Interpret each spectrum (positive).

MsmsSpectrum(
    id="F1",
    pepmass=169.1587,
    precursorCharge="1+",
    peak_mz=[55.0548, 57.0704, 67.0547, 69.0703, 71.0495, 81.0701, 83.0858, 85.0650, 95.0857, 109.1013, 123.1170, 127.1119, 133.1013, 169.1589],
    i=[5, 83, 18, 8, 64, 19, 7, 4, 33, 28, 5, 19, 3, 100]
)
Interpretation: Ion formula C11H21O+; adduct and structure open. (p = 1.00). Retention time: 316 s.
Assigned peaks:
  55.0548 C4H7+
  57.0704 C4H9+
  67.0547 C5H7+
  69.0703 C5H9+
  71.0495 C4H7O+
  81.0701 C6H9+
  83.0858 C6H11+
  85.0650 C5H9O+
  95.0857 C7H11+
  109.1013 C8H13+
  123.1170 C9H15+
  127.1119 C8H15O+
  169.1589 precursor

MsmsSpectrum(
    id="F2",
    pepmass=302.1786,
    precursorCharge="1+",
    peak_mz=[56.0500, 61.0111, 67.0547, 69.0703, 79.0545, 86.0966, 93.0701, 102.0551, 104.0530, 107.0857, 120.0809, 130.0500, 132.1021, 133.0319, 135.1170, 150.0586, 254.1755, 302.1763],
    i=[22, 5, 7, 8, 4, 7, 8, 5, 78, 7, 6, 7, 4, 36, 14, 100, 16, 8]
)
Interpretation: Ion C15H28NO3S+, likely [M+H]+ of C15H27NO3S; structure open. Likely class: Carboxylic acids and derivatives. (p = 0.91). Retention time: 319 s.
Assigned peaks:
  56.0500 C3H6N+
  61.0111 C2H5S+
  67.0547 C5H7+
  69.0703 C5H9+
  79.0545 C6H7+
  86.0966 C5H12N+
  93.0701 C7H9+
  102.0551 C4H8NO2+
  104.0530 C4H10NS+
  107.0857 C8H11+
  120.0809 C8H10N+
  130.0500 C5H8NO3+
  132.1021 C6H14NO2+
  133.0319 C5H9O2S+
  135.1170 C10H15+
  150.0586 C5H12NO2S+
  254.1755 C14H24NO3+
  302.1763 precursor

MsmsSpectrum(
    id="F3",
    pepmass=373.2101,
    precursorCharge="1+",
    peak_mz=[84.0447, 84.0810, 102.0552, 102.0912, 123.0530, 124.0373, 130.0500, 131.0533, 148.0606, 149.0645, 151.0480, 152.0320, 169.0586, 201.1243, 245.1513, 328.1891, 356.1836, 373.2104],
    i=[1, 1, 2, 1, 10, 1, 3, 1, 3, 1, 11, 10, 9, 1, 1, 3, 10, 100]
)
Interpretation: Ion C19H30N2NaO4+, likely [M+Na]+ of C19H30N2O4; structure open. Likely class: Carboxylic acids and derivatives. (p = 0.98). Retention time: 318 s.
Assigned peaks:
  84.0447 C4H6NO+
  84.0810 C5H10N+
  102.0552 C4H8NO2+
  102.0912 C5H12NO+
  123.0530 C4H8N2NaO+
  124.0373 C4H7NNaO2+
  130.0500 C5H8NO3+
  148.0606 C5H10NO4+
  151.0480 C5H8N2NaO2+
  152.0320 C5H7NNaO3+
  169.0586 C5H10N2NaO3+
  245.1513 C14H22NaO2+
  328.1891 C18H27NNaO3+
  356.1836 C19H27NNaO4+
  373.2104 precursor

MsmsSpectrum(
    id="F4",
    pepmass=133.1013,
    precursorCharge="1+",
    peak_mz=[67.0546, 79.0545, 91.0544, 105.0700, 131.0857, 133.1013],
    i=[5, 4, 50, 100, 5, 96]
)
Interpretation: Ion formula C10H13+; adduct and structure open. (p = 1.00). Retention time: 308 s.
Assigned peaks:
  67.0546 C5H7+
  79.0545 C6H7+
  91.0544 C7H7+
  105.0700 C8H9+
  133.1013 precursor

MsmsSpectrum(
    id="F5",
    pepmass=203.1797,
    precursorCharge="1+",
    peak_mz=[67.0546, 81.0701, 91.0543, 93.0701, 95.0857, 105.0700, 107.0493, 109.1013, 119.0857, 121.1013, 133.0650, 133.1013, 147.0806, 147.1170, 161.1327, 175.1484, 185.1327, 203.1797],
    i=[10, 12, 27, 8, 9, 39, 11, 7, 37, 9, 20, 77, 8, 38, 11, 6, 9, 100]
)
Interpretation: Ion formula C15H23+; adduct and structure open. (p = 1.00). Retention time: 308 s.
Assigned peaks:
  67.0546 C5H7+
  81.0701 C6H9+
  91.0543 C7H7+
  93.0701 C7H9+
  95.0857 C7H11+
  105.0700 C8H9+
  109.1013 C8H13+
  119.0857 C9H11+
  121.1013 C9H13+
  133.1013 C10H13+
  147.1170 C11H15+
  161.1327 C12H17+
  175.1484 C13H19+
  203.1797 precursor

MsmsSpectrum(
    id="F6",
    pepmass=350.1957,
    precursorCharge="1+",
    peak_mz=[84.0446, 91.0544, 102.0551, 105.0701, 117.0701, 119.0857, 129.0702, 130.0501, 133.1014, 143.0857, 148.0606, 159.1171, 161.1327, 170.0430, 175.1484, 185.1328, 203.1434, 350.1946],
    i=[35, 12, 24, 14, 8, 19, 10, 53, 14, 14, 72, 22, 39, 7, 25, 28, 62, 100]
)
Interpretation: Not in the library, but it fragments like FA 16:3 amide of glutamic acid offset by -30.0470 = -C2H6. So [M+H]+ of C19H27NO5. The scaffold is a hypothesis. Retention time: 312 s.
Assigned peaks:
  84.0446 C4H6NO+
  91.0544 C7H7+
  102.0551 C4H8NO2+
  105.0701 C8H9+
  117.0701 C9H9+
  119.0857 C9H11+
  129.0702 C10H9+
  130.0501 C5H8NO3+
  133.1014 C10H13+
  143.0857 C11H11+
  148.0606 C5H10NO4+
  159.1171 C12H15+
  161.1327 C12H17+
  175.1484 C13H19+
  185.1328 C14H17+
  203.1434 C14H19O+
  350.1946 precursor

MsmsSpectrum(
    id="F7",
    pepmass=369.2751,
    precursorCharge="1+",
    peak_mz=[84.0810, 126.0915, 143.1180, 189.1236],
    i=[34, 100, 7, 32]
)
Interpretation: Ion C20H37N2O4+, likely [M+H]+ of C20H36N2O4; structure open. Likely class: Carboxylic acids and derivatives. (p = 0.87). Retention time: 310 s.
Assigned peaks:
  84.0810 C5H10N+
  126.0915 C7H12NO+
  143.1180 C7H15N2O+
  189.1236 C8H17N2O3+

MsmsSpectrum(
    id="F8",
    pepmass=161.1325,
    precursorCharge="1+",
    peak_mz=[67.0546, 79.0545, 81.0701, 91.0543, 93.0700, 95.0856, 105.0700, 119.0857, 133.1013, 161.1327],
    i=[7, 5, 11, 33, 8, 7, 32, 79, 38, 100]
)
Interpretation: Ion formula C12H17+; adduct and structure open. (p = 0.99). Retention time: 317 s.
Assigned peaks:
  67.0546 C5H7+
  79.0545 C6H7+
  81.0701 C6H9+
  91.0543 C7H7+
  93.0700 C7H9+
  95.0856 C7H11+
  105.0700 C8H9+
  119.0857 C9H11+
  133.1013 C10H13+
  161.1327 precursor

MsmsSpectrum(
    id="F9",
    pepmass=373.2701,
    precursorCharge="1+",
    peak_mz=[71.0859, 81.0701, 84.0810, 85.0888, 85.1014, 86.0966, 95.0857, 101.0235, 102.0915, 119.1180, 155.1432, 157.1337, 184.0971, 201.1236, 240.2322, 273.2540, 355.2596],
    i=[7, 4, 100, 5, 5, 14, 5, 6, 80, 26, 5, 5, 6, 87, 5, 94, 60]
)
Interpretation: Ion C19H37N2O5+, likely [M+H]+ of C19H36N2O5; structure open. Likely class: Fatty Acyls. (p = 0.99). Retention time: 308 s.
Structure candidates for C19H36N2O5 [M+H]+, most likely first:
  0.17 CCCCCCCCCC(=O)NCCCCCN(O)C(=O)CCC(=O)O (in silico)
  0.83 none of these
Assigned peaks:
  71.0859 C5H11+
  81.0701 C6H9+
  84.0810 C5H10N+
  85.1014 C6H13+
  86.0966 C5H12N+
  95.0857 C7H11+
  101.0235 C4H5O3+
  102.0915 C5H12NO+
  119.1180 C5H15N2O+
  155.1432 C10H19O+
  157.1337 C8H17N2O+
  184.0971 C9H14NO3+
  201.1236 C9H17N2O3+
  240.2322 C15H30NO+
  273.2540 C15H33N2O2+
  355.2596 C19H35N2O4+

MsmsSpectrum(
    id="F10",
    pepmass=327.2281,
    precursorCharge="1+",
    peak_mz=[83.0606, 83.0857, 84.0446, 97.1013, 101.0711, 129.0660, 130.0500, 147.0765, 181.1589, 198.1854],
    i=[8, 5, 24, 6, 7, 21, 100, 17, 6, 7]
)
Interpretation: Ion formula C17H31N2O4+; adduct and structure open. Likely class: Carboxylic acids and derivatives. (p = 1.00). Retention time: 305 s.
Assigned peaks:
  83.0606 C4H7N2+
  83.0857 C6H11+
  84.0446 C4H6NO+
  97.1013 C7H13+
  101.0711 C4H9N2O+
  129.0660 C5H9N2O2+
  130.0500 C5H8NO3+
  147.0765 C5H11N2O3+
  181.1589 C12H21O+
  198.1854 C12H24NO+

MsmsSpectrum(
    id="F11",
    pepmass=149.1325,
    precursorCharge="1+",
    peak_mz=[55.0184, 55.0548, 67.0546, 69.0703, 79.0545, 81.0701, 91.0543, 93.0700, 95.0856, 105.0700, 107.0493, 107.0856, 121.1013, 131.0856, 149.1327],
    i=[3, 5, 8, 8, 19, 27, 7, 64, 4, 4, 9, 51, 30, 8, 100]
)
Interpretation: Ion formula C11H17+; adduct and structure open. (p = 1.00). Retention time: 305 s.
Assigned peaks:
  55.0548 C4H7+
  67.0546 C5H7+
  69.0703 C5H9+
  79.0545 C6H7+
  81.0701 C6H9+
  91.0543 C7H7+
  93.0700 C7H9+
  95.0856 C7H11+
  105.0700 C8H9+
  107.0856 C8H11+
  121.1013 C9H13+
  149.1327 precursor

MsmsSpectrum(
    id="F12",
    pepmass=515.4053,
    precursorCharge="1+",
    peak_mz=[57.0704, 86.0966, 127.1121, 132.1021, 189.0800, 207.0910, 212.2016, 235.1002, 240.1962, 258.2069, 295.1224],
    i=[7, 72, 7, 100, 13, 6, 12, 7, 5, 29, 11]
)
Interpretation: Ion formula C28H55N2O6+; adduct and structure open. Likely class: Carboxylic acids and derivatives. (p = 0.98). Retention time: 316 s.
Structure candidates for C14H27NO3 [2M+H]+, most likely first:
  0.30 Leu-C8:0, CCCCCCCC(=O)NC(CC(C)C)C(=O)O
  0.05 2-(octanoylamino)hexanoic acid, CCCCCCCC(=O)NC(CCCC)C(=O)O
  0.65 none of these
Assigned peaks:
  57.0704 C4H9+
  86.0966 C5H12N+
  127.1121 C8H15O+
  132.1021 C6H14NO2+
  212.2016 C13H26NO+
  240.1962 C14H26NO2+
  258.2069 C14H28NO3+

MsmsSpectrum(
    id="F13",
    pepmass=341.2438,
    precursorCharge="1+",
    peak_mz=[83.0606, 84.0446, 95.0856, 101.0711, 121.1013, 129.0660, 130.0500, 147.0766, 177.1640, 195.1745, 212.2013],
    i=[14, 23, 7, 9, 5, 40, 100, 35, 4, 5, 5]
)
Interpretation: Ion C18H33N2O4+, likely [M+H]+ of C18H32N2O4; structure open. Likely class: Carboxylic acids and derivatives. (p = 0.94). Retention time: 313 s.
Assigned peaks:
  83.0606 C4H7N2+
  84.0446 C4H6NO+
  95.0856 C7H11+
  101.0711 C4H9N2O+
  121.1013 C9H13+
  129.0660 C5H9N2O2+
  130.0500 C5H8NO3+
  147.0766 C5H11N2O3+
  177.1640 C13H21+
  195.1745 C13H23O+
  212.2013 C13H26NO+

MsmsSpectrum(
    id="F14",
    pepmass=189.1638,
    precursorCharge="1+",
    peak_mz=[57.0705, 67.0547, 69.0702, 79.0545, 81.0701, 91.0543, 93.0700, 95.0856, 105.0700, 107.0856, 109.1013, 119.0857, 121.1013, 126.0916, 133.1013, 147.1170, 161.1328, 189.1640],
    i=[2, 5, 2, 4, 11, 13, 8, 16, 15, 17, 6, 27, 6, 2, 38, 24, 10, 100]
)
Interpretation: Ion formula C14H21+; adduct and structure open. (p = 1.00). Retention time: 303 s.
Assigned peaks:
  57.0705 C4H9+
  67.0547 C5H7+
  69.0702 C5H9+
  79.0545 C6H7+
  81.0701 C6H9+
  91.0543 C7H7+
  93.0700 C7H9+
  95.0856 C7H11+
  105.0700 C8H9+
  107.0856 C8H11+
  109.1013 C8H13+
  119.0857 C9H11+
  121.1013 C9H13+
  133.1013 C10H13+
  147.1170 C11H15+
  161.1328 C12H17+
  189.1640 precursor

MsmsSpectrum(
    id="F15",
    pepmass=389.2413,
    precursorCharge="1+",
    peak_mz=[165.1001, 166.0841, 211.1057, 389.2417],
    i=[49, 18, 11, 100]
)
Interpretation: Ion C20H34N2NaO4+, likely [M+Na]+ of C20H34N2O4; structure open. Likely class: Carboxylic acids and derivatives. (p = 0.98). Retention time: 312 s.
Assigned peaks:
  165.1001 C7H14N2NaO+
  166.0841 C7H13NNaO2+
  211.1057 C8H16N2NaO3+
  389.2417 precursor

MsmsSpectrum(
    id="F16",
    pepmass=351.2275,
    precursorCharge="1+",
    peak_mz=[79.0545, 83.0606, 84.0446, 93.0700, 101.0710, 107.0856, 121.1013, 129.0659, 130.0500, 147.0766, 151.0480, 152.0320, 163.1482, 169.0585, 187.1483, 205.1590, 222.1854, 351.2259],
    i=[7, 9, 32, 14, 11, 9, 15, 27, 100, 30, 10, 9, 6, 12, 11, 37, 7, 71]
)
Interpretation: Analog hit: 3-hydroxytetradecanoyl glutamine | CCCCCCCCCCCC(O)CC(=O)NC(CCC(N)=O)C(=O)O | [M+H-H2O]+ | delta -4.0313 | -H4. Ion formula C19H31N2O4+. The scaffold is a hypothesis. Retention time: 315 s.
Assigned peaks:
  79.0545 C6H7+
  83.0606 C4H7N2+
  84.0446 C4H6NO+
  93.0700 C7H9+
  101.0710 C4H9N2O+
  107.0856 C8H11+
  121.1013 C9H13+
  129.0659 C5H9N2O2+
  130.0500 C5H8NO3+
  147.0766 C5H11N2O3+
  187.1483 C14H19+
  205.1590 C14H21O+
  222.1854 C14H24NO+
  351.2259 precursor

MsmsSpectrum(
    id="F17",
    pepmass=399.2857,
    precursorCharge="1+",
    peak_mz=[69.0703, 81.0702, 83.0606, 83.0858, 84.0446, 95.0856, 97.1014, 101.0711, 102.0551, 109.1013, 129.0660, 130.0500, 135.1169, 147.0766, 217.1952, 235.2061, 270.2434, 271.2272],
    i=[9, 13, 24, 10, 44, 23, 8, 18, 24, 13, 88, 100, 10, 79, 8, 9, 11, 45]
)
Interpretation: Ion C21H39N2O5+, likely [M+H]+ of C21H38N2O5; structure open. Likely class: Carboxylic acids and derivatives. (p = 0.98). Retention time: 302 s.
Structure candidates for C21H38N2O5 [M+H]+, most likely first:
  0.04 CCCCCCCC(=O)CCCCCCCC(=O)NC(CCC(N)=O)C(=O)O (in silico)
  0.03 CCCCCCCCC(=O)CCCCCCC(=O)NC(CCC(N)=O)C(=O)O (in silico)
  0.03 CCCCCC(=O)CCCCCCCCCC(=O)NC(CCC(N)=O)C(=O)O (in silico)
  0.90 none of these
Assigned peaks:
  69.0703 C5H9+
  81.0702 C6H9+
  83.0606 C4H7N2+
  83.0858 C6H11+
  84.0446 C4H6NO+
  95.0856 C7H11+
  97.1014 C7H13+
  101.0711 C4H9N2O+
  102.0551 C4H8NO2+
  109.1013 C8H13+
  129.0660 C5H9N2O2+
  130.0500 C5H8NO3+
  135.1169 C10H15+
  147.0766 C5H11N2O3+
  217.1952 C16H25+
  235.2061 C16H27O+
  270.2434 C16H32NO2+
  271.2272 C16H31O3+

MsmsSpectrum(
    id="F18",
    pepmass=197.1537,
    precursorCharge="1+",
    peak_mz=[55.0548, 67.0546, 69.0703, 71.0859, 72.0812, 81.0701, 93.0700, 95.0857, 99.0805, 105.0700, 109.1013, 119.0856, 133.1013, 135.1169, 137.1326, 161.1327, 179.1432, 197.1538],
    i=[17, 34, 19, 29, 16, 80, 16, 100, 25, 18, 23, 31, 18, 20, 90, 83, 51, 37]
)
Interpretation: Ion formula C12H21O2+; adduct and structure open. (p = 1.00). Retention time: 309 s.
Assigned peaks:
  55.0548 C4H7+
  67.0546 C5H7+
  69.0703 C5H9+
  71.0859 C5H11+
  81.0701 C6H9+
  93.0700 C7H9+
  95.0857 C7H11+
  99.0805 C6H11O+
  105.0700 C8H9+
  109.1013 C8H13+
  119.0856 C9H11+
  133.1013 C10H13+
  135.1169 C10H15+
  137.1326 C10H17+
  161.1327 C12H17+
  179.1432 C12H19O+
  197.1538 precursor

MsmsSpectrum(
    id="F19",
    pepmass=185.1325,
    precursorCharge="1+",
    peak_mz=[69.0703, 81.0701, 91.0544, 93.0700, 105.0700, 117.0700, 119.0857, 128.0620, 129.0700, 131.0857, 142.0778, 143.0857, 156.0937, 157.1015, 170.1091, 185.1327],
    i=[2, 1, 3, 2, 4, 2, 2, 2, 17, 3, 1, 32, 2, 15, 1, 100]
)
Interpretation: Ion formula C14H17+; adduct and structure open. (p = 1.00). Retention time: 312 s.
Assigned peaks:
  69.0703 C5H9+
  81.0701 C6H9+
  91.0544 C7H7+
  93.0700 C7H9+
  105.0700 C8H9+
  117.0700 C9H9+
  119.0857 C9H11+
  129.0700 C10H9+
  131.0857 C10H11+
  143.0857 C11H11+
  157.1015 C12H13+
  185.1327 precursor

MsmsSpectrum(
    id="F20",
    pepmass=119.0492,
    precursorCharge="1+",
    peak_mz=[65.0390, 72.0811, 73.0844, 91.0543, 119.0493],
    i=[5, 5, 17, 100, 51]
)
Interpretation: Ion formula C8H7O+; adduct and structure open. Possibly formed in the source. (p = 0.99). Retention time: 319 s.
Assigned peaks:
  65.0390 C5H5+
  91.0543 C7H7+
  119.0493 precursor

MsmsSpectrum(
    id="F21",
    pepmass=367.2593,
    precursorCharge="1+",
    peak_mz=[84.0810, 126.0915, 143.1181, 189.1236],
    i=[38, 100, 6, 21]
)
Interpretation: Ion C20H35N2O4+, likely [M+H]+ of C20H34N2O4; structure open. Likely class: Carboxylic acids and derivatives. (p = 0.94). Retention time: 311 s.
Assigned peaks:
  84.0810 C5H10N+
  126.0915 C7H12NO+
  143.1181 C7H15N2O+
  189.1236 C8H17N2O3+

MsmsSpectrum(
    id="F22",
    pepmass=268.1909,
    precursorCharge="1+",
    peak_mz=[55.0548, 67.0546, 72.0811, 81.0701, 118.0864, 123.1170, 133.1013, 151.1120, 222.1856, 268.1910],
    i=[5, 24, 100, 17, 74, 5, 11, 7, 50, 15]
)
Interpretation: Ion C15H26NO3+, likely [M+H]+ of C15H25NO3; structure open. Likely class: Carboxylic acids and derivatives. (p = 0.78). Retention time: 317 s.
Assigned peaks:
  55.0548 C4H7+
  67.0546 C5H7+
  72.0811 C4H10N+
  81.0701 C6H9+
  118.0864 C5H12NO2+
  123.1170 C9H15+
  133.1013 C10H13+
  151.1120 C10H15O+
  222.1856 C14H24NO+
  268.1910 precursor

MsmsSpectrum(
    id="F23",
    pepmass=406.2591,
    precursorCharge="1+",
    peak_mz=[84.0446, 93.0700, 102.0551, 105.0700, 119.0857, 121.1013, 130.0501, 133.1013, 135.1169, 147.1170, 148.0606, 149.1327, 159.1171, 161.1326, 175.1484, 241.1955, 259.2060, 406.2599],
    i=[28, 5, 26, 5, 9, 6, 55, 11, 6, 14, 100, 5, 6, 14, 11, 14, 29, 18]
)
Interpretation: Level 3: related to FA 16:3 amide of glutamic acid, with +C2H2 (+26.0157 Da). So [M+H]+ of C23H35NO5. Suggests C2H2 more (two carbons and a double bond). Retention time: 314 s.
Assigned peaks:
  84.0446 C4H6NO+
  93.0700 C7H9+
  102.0551 C4H8NO2+
  105.0700 C8H9+
  119.0857 C9H11+
  121.1013 C9H13+
  130.0501 C5H8NO3+
  133.1013 C10H13+
  135.1169 C10H15+
  147.1170 C11H15+
  148.0606 C5H10NO4+
  149.1327 C11H17+
  159.1171 C12H15+
  161.1326 C12H17+
  175.1484 C13H19+
  241.1955 C18H25+
  259.2060 C18H27O+
  406.2599 precursor

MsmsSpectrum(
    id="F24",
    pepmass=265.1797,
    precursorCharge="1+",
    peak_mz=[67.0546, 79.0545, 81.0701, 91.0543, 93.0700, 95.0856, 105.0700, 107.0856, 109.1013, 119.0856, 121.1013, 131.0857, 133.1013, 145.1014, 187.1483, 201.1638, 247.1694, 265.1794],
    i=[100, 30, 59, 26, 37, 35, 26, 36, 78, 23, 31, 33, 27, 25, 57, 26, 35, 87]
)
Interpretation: Ion formula C16H25O3+; adduct and structure open. (p = 1.00). Retention time: 303 s.
Assigned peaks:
  67.0546 C5H7+
  79.0545 C6H7+
  81.0701 C6H9+
  91.0543 C7H7+
  93.0700 C7H9+
  95.0856 C7H11+
  105.0700 C8H9+
  107.0856 C8H11+
  109.1013 C8H13+
  119.0856 C9H11+
  121.1013 C9H13+
  131.0857 C10H11+
  133.1013 C10H13+
  145.1014 C11H13+
  187.1483 C14H19+
  201.1638 C15H21+
  247.1694 C16H23O2+
  265.1794 precursor

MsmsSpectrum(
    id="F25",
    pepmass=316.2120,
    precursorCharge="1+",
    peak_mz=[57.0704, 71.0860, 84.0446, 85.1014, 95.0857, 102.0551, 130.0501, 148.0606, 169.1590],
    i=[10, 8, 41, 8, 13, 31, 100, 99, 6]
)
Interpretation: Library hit: Glu-C11:0; C16H29NO5; [M+H]+; CCCCCCCCCCC(=O)NC(CCC(=O)O)C(=O)O. Chain, branch and double-bond positions are not determined. Retention time: 314 s.
Assigned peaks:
  57.0704 C4H9+
  71.0860 C5H11+
  84.0446 C4H6NO+
  85.1014 C6H13+
  95.0857 C7H11+
  102.0551 C4H8NO2+
  130.0501 C5H8NO3+
  148.0606 C5H10NO4+
  169.1590 C11H21O+

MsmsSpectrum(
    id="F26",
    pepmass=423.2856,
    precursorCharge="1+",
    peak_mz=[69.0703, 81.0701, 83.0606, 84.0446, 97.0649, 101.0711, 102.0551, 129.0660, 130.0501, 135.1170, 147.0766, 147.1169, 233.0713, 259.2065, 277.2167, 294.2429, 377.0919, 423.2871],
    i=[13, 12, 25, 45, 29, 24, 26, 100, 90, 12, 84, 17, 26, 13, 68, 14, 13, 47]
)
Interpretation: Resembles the [M+H]+ spectrum of FA 18:2 amide of glutamine (m/z 409.3061); the precursor differs by +O -H2. Formula C23H38N2O5, [M+H]+. The link is tentative. Retention time: 315 s.
Assigned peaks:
  69.0703 C5H9+
  81.0701 C6H9+
  83.0606 C4H7N2+
  84.0446 C4H6NO+
  97.0649 C6H9O+
  101.0711 C4H9N2O+
  102.0551 C4H8NO2+
  129.0660 C5H9N2O2+
  130.0501 C5H8NO3+
  135.1170 C10H15+
  147.0766 C5H11N2O3+
  147.1169 C11H15+
  259.2065 C18H27O+
  277.2167 C18H29O2+
  294.2429 C18H32NO2+
  423.2871 precursor

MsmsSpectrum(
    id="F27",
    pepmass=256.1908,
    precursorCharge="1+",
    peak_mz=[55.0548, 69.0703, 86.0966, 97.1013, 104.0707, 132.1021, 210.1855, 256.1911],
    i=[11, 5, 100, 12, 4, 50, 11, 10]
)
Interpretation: Ion C14H26NO3+, likely [M+H]+ of C14H25NO3; structure open. Likely class: Carboxylic acids and derivatives. (p = 0.82). Retention time: 305 s.
Assigned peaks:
  55.0548 C4H7+
  69.0703 C5H9+
  86.0966 C5H12N+
  97.1013 C7H13+
  104.0707 C4H10NO2+
  132.1021 C6H14NO2+
  210.1855 C13H24NO+
  256.1911 precursor

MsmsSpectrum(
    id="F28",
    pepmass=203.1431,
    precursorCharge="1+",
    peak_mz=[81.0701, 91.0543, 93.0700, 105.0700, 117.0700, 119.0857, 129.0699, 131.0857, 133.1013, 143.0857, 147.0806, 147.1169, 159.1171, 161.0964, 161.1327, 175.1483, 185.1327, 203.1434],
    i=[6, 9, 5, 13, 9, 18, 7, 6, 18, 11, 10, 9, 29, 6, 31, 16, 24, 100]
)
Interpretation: Ion formula C14H19O+; adduct and structure open. (p = 1.00). Retention time: 311 s.
Assigned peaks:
  81.0701 C6H9+
  91.0543 C7H7+
  93.0700 C7H9+
  105.0700 C8H9+
  117.0700 C9H9+
  119.0857 C9H11+
  129.0699 C10H9+
  131.0857 C10H11+
  133.1013 C10H13+
  143.0857 C11H11+
  147.0806 C10H11O+
  147.1169 C11H15+
  159.1171 C12H15+
  161.0964 C11H13O+
  161.1327 C12H17+
  175.1483 C13H19+
  185.1327 C14H17+
  203.1434 precursor

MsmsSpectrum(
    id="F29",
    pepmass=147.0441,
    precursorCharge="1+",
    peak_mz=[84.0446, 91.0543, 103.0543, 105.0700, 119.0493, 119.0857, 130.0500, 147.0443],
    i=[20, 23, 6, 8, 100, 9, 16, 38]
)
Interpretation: Ion formula C9H7O2+; adduct and structure open. Possibly formed in the source. (p = 1.00). Retention time: 320 s.
Assigned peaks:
  91.0543 C7H7+
  103.0543 C8H7+
  119.0493 C8H7O+
  147.0443 precursor

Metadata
Study organism: Bacteria
Acquired on: Q Exactive
Strain: JB182
Study: Cheese culture extracts 20190516
MassIVE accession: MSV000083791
